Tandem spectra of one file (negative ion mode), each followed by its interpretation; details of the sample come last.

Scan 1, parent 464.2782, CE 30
strong (>30%): 267.2331 [C17H31O2- loss of C5H12NO5P] 464.2782 [precursor]
medium (5-30%): 196.0373 [C5H11NO5P-]
What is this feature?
LPE 17:1, C22H44NO7P, [M-H]-; lysophosphatidylethanolamine by its class-specific fragments. The chain is known only by its carbons and double bonds. RT = 75 s

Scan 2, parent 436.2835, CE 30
strong (>30%): 196.0374 [C5H11NO5P-] 436.2837 [precursor]
medium (5-30%): 78.9577 140.0107 239.2381 [C16H31O- loss of C5H12NO5P]
weak (<5%): 152.9944 218.0242 375.2304 [C19H36O5P- loss of C2H7NO]
Best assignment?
Composition C21H43NO6P-; not identified further. RT = 92 s

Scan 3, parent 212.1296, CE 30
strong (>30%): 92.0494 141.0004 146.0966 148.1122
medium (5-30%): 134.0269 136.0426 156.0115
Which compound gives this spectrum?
Not annotated. RT = 120 s

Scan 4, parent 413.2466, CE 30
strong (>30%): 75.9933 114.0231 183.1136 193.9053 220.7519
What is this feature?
Unassigned. RT = 115 s

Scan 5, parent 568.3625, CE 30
strong (>30%): 269.2483 [C17H33O2-]
medium (5-30%): 494.3273
Which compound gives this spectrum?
Composition C27H55NO9P-; not identified further. RT = 93 s

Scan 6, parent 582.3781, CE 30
strong (>30%): 283.2643 [C18H35O2-] 508.3412 [C25H51NO7P- loss of C3H6O2]
medium (5-30%): 224.0692 [C7H15NO5P-]
Annotation?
[M+CH3COO]- of LPC 18:0, C26H54NO7P; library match, given at the level the spectrum supports. RT = 122 s

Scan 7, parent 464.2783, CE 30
strong (>30%): 267.2331 [C17H31O2- loss of C5H12NO5P]
medium (5-30%): 196.0375 [C5H11NO5P-] 464.2783 [precursor]
What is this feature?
[M-H]- of LPE 17:1, C22H44NO7P (rule-based lipid annotation). RT = 70 s

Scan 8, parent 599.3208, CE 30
strong (>30%): 152.9948 [C3H6O5P-] 241.0116 [C6H10O8P-] 283.2642 [C18H35O2-] 599.3209 [precursor]
medium (5-30%): 78.9578 212.9284 315.0477 [C9H16O10P-]
What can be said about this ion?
LPI 18:0, C27H53O12P, [M-H]-; lysophosphatidylinositol by its class-specific fragments. RT = 79 s

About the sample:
Species: Homo sapiens
Instrument: Thermo Q Exactive HF hybrid Orbitrap
Treatment: fatty acid supplementation
Material: iPSC-derived cardiomyocytes
Mass range: lowmz
Genotype: wild type
Method: reversed phase C18, negative mode
Time: 12 days
Project: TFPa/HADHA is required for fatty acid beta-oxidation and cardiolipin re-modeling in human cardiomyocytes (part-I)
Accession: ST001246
